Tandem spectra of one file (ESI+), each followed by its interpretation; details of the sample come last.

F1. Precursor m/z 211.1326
93.0703 : 101 C7H9+; 95.0496 : 352 C6H7O+; 99.0444 : 1000 C5H7O2+; 109.0651 : 237 C7H9O+; 133.1012 : 89 C10H13+ (C2H6O3 lost); 135.0804 : 260 C9H11O+ (C3H8O2 lost); 151.1117 : 125 C10H15O+ (C2H4O2 lost); 153.0909 : 181 C9H13O2+ (C3H6O lost); 169.1222 : 284 C10H17O2+ (C2H2O lost); 211.1323 : 70 C12H19O3+ (precursor)
Interpretation: Composition C12H19O3+; not identified further. Estimated probability 1.00. RT 1.9 min.

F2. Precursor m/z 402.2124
89.0602 : 67 C4H9O2+; 123.0441 : 79 C7H7O2+; 123.1170 : 252 C9H15+; 139.0390 : 301 C7H7O3+; 145.0496 : 226 C6H9O4+; 202.1073 : 1000 C9H16NO4+; 203.1107 : 120; 252.0868 : 141; 268.0710 : 68; 402.2126 : 480 C19H32NO8+ (precursor)
Interpretation: Ion C19H32NO8+, likely [M+H]+ of C19H31NO8; structure open. Estimated probability 0.91. RT 1.7 min.
Structure candidates for C19H31NO8 [M+H]+, most likely first: CC1(C)CC(OC(=O)CCC(=O)O)CC(C)(C)N1CCOC(=O)CCC(=O)O (in silico): 0.21; other: 0.79

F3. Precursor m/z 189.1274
105.0701 : 56 C8H9+ (C5H8O lost); 119.0857 : 105 C9H11+ (C4H6O lost); 145.1011 : 215 C11H13+ (C2H4O lost); 147.1168 : 215 C11H15+ (C2H2O lost); 156.0933 : 212 C12H12+•; 159.1167 : 111 C12H15+ (CH2O lost); 167.9769 : 62; 171.1167 : 500 C13H15+ (H2O lost); 172.1200 : 87; 189.1273 : 1000 C13H17O+ (precursor)
Interpretation: Composition C13H17O+; not identified further. Estimated probability 1.00. RT 1.9 min.

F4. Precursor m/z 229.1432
93.0704 : 77 C7H9+; 95.0496 : 718 C6H7O+; 99.0445 : 1000 C5H7O2+; 109.0651 : 295 C7H9O+; 133.1012 : 71 C10H13+ (C2H8O4 lost); 135.0805 : 151 C9H11O+ (C3H10O3 lost); 151.1117 : 166 C10H15O+ (C2H6O3 lost); 153.0909 : 316 C9H13O2+ (C3H8O2 lost); 169.1222 : 375 C10H17O2+ (C2H4O2 lost); 211.1328 : 125 C12H19O3+ (H2O lost)
Interpretation: Ion C12H21O4+, likely [M+H]+ of C12H20O4; structure open. Estimated probability 0.96. RT 2.0 min.

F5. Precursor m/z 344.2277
89.0602 : 1000 C4H9O2+ from *CCOCCO; 90.0635 : 51; 133.0860 : 742 C6H13O3+ from *CCOCCOCCO; 134.0892 : 59; 177.1120 : 186 C8H17O4+ from *CCOCCOCCOCCO; 239.1484 : 34; 283.1749 : 32; 327.2009 : 386; 328.2044 : 83
Interpretation: Best structure, with high confidence: heptaethylene glycol, OCCOCCOCCOCCOCCOCCOCCO (C14H30O8, [M+NH4]+). Estimated probability 0.96. RT 1.9 min.
Structure candidates for C14H30O8 [M+NH4]+, most likely first: heptaethylene glycol, OCCOCCOCCOCCOCCOCCOCCO: 0.96; other: 0.04

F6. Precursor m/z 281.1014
81.0341 : 757 C5H5O+; 99.0445 : 205 C5H7O2+; 206.0572 : 254 C11H10O4+•; 217.0413 : 218; 221.0806 : 622 C12H13O4+ (C2H4O2 lost); 223.0947 : 309; 235.0963 : 246 C13H15O4+ (CH2O2 lost); 263.0913 : 1000 C14H15O5+ (H2O lost); 264.0952 : 265; 281.1051 : 573 C14H17O6+ (precursor)
Interpretation: Ion formula probably C14H17O6+. Estimated probability 0.88. RT 1.8 min.

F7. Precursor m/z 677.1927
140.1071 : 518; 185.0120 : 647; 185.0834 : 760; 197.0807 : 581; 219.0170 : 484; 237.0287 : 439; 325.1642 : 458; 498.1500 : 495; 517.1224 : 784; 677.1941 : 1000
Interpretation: Unassigned. RT 1.8 min.

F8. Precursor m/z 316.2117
81.0704 : 57 C6H9+; 84.0813 : 34; 102.0917 : 1000 C5H12NO+; 103.0949 : 62; 115.0392 : 42 C5H7O3+; 123.1170 : 219 C9H15+; 128.1071 : 39; 316.2116 : 505 C16H30NO5+ (precursor)
Interpretation: Ion C16H30NO5+, likely [M+H]+ of C16H29NO5; structure open. Estimated probability 0.92. RT 1.8 min.
Structure candidates for C16H29NO5 [M+H]+, most likely first: COC(=O)CCC(=O)OCCN1C(C)(C)CC(O)CC1(C)C: 0.11; CC1(C)CC(OC(=O)CCCC(=O)O)CC(C)(C)N1CCO (in silico): 0.03; COC(=O)CCC(=O)OC1CC(C)(C)N(CCO)C(C)(C)C1 (in silico): 0.03; other: 0.83

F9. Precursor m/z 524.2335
153.0545 : 70 C8H9O3+; 163.0752 : 91 C10H11O2+; 167.0701 : 92 C9H11O3+; 185.0807 : 590 C9H13O4+; 186.0845 : 78; 195.1015 : 1000 C11H15O3+; 196.1050 : 126; 209.0807 : 123 C11H13O4+; 227.0910 : 85 C11H15O5+; 281.1018 : 88 C14H17O6+
Interpretation: Ion C22H38NO13+, likely [M+NH4]+ of C22H34O13; structure open. Estimated probability 1.00. RT 1.9 min.

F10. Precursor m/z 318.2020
85.0402 : 283 C3H5N2O+; 113.0712 : 130 C5H9N2O+; 116.0708 : 612 C5H10NO2+; 137.0709 : 125 C7H9N2O+; 159.0763 : 198 C6H11N2O3+; 182.0924 : 166; 200.1029 : 1000 C8H14N3O3+; 261.1306 : 198; 300.1915 : 208 C14H26N3O4+ (H2O lost); 318.2012 : 229 C14H28N3O5+ (precursor)
Interpretation: Ion formula probably C14H28N3O5+. Estimated probability 0.61. RT 1.7 min.

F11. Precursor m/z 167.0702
84.9602 : 152; 107.0859 : 158; 109.0651 : 267 C7H9O+ (C2H2O2 lost); 111.0444 : 672 C6H7O2+ (C3H4O lost); 121.1014 : 142; 123.0806 : 145 C8H11O+ (CO2 lost); 125.0599 : 314 C7H9O2+ (C2H2O lost); 141.0546 : 229 C7H9O3+ (C2H2 lost); 149.0233 : 267; 167.0702 : 1000 C9H11O3+ (precursor)
Interpretation: Composition C9H11O3+; not identified further. Estimated probability 1.00. RT 1.8 min.

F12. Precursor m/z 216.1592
86.0606 : 418 C4H8NO+; 87.0446 : 268 C4H7O2+; 95.0860 : 82 C7H11+; 98.0604 : 86 C5H8NO+; 130.1227 : 157 C7H16NO+ (C4H6O2 lost); 143.0702 : 94 C7H11O3+ (C4H11N lost); 181.0855 : 202; 198.1488 : 1000 C11H20NO2+ (H2O lost); 199.1521 : 145; 216.1593 : 315 C11H22NO3+ (precursor)
Interpretation: Ion C11H22NO3+, likely [M+H]+ of C11H21NO3; structure open. Estimated probability 0.95. RT 1.9 min.

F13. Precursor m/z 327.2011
89.0602 : 1000 C4H9O2+; 90.0635 : 50; 133.0860 : 590 C6H13O3+; 134.0893 : 44; 177.1120 : 119 C8H17O4+; 327.2035 : 77 C14H31O8+ (precursor)
Interpretation: Composition C14H31O8+; not identified further. Estimated probability 1.00. RT 1.9 min.

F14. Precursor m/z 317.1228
102.0917 : 714; 167.0702 : 272 C9H11O3+; 182.0573 : 295 C9H10O4+•; 185.0807 : 239 C9H13O4+; 194.0573 : 1000 C10H10O4+•; 197.0807 : 766 C10H13O4+; 209.0806 : 722 C11H13O4+; 251.0910 : 192 C13H15O5+ (CH6O3 lost); 263.0910 : 407 C14H15O5+ (3 H2O lost); 281.1016 : 217 C14H17O6+ (2 H2O lost)
Interpretation: Ion C14H21O8+, likely [M+H]+ of C14H20O8; structure open. Estimated probability 0.93. RT 1.8 min.

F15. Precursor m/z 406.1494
87.0445 : 83 C4H7O2+; 104.0709 : 299 C4H10NO2+; 123.0442 : 133 C7H7O2+; 139.0389 : 81 C7H7O3+; 151.0389 : 577 C8H7O3+; 165.0545 : 61 C9H9O3+; 181.0494 : 69 C9H9O4+; 303.0860 : 1000 C16H15O6+; 304.0893 : 220; 347.1672 : 124
Interpretation: Ion C20H24NO8+, likely [M+H]+ of C20H23NO8; structure open. Estimated probability 0.95. RT 1.7 min.
Structure candidates for C20H23NO8 [M+H]+, most likely first: O=C(O)CCCNCc1c(O)cc(O)c2c1OC(c1ccc(O)c(O)c1)C(O)C2 (in silico): 0.20; other: 0.80

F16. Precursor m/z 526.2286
211.0752 : 1000 C14H11O2+; 212.0786 : 169; 225.0909 : 116 C15H13O2+; 251.1098 : 108; 253.0857 : 260 C16H13O3+; 275.1066 : 193 C19H15O2+; 293.1168 : 191; 311.1273 : 444; 312.1306 : 120; 347.1482 : 102
Interpretation: Ion C25H36NO11+, likely [M+NH4]+ of C25H32O11; structure open. Class: Diarylheptanoids. Estimated probability 0.99. RT 2.0 min.

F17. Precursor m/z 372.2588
89.0602 : 1000 C4H9O2+; 90.0635 : 55; 133.0860 : 943 C6H13O3+; 134.0893 : 71; 177.1120 : 303 C8H17O4+; 221.1381 : 56; 239.1487 : 60 C10H23O6+; 327.2010 : 866 C14H31O8+ (C2H7N lost); 328.2044 : 190; 372.2588 : 131 C16H38NO8+ (precursor)
Interpretation: Ion C16H38NO8+, likely [M+NH4]+ of C16H34O8; structure open. Estimated probability 0.94. RT 1.9 min.
Structure candidates for C16H34O8 [M+NH4]+, most likely first: CCOCCOCCOCCOCCOCCOCCOCCO: 0.20; other: 0.80

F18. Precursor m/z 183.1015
93.0703 : 375 C7H9+ (C3H6O3 lost); 95.0860 : 336 C7H11+ (C3H4O3 lost); 97.0652 : 427 C6H9O+ (C4H6O2 lost); 99.0444 : 500 C5H7O2+ (C5H8O lost); 123.0806 : 647 C8H11O+ (C2H4O2 lost); 125.0598 : 1000 C7H9O2+ (C3H6O lost); 137.0961 : 562 C9H13O+ (CH2O2 lost); 147.0803 : 268 C10H11O+ (2 H2O lost); 165.0909 : 870 C10H13O2+ (H2O lost); 183.1015 : 477 C10H15O3+ (precursor)
Interpretation: Composition C10H15O3+; not identified further. Estimated probability 1.00. RT 1.6 min.

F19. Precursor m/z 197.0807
95.0496 : 206 C6H7O+; 125.0598 : 291 C7H9O2+ (C3H4O2 lost); 135.0804 : 103 C9H11O+ (CH2O3 lost); 137.0961 : 93; 151.0390 : 1000 C8H7O3+ (C2H6O lost); 152.0426 : 114; 179.0702 : 362 C10H11O3+ (H2O lost); 181.0856 : 143; 182.0573 : 731 C9H10O4+•; 197.0807 : 389 C10H13O4+ (precursor)
Interpretation: Composition C10H13O4+; not identified further. Estimated probability 1.00. RT 1.8 min.

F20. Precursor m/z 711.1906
123.0441 : 350 C7H7O2+; 127.0390 : 1000 C6H7O3+; 139.0389 : 750 C7H7O3+; 163.0388 : 472 C9H7O3+; 247.0600 : 450 C13H11O5+; 271.0596 : 269; 287.0549 : 333 C15H11O6+; 289.0702 : 265; 291.0857 : 382; 409.0920 : 314 C22H17O8+
Interpretation: Ion C35H35O16+, likely [M+H]+ of C35H34O16; structure open. Estimated probability 0.98. RT 1.6 min.
Structure candidates for C35H34O16 [M+H]+, most likely first: Oc1cc(O)c2c(c1)OC(c1ccc(O)c(O)c1)C(OC1OCC(O)C(O)C1O)C2c1c(O)cc(O)c2c1OC(c1ccc(O)c(O)c1)C(O)C2 (in silico): 0.16; Oc1cc(O)c2c(c1)OC(c1ccc(O)c(O)c1)C(O)C2c1c(OC2OCC(O)C(O)C2O)cc(O)c2c1OC(c1ccc(O)c(O)c1)C(O)C2: 0.06; other: 0.78

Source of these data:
Source given for the study: environmental samples
Instrument: Q-Exactive
Preparation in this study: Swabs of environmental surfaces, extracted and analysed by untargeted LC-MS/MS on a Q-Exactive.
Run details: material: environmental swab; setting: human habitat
Title: MS Human Habitat Group 2
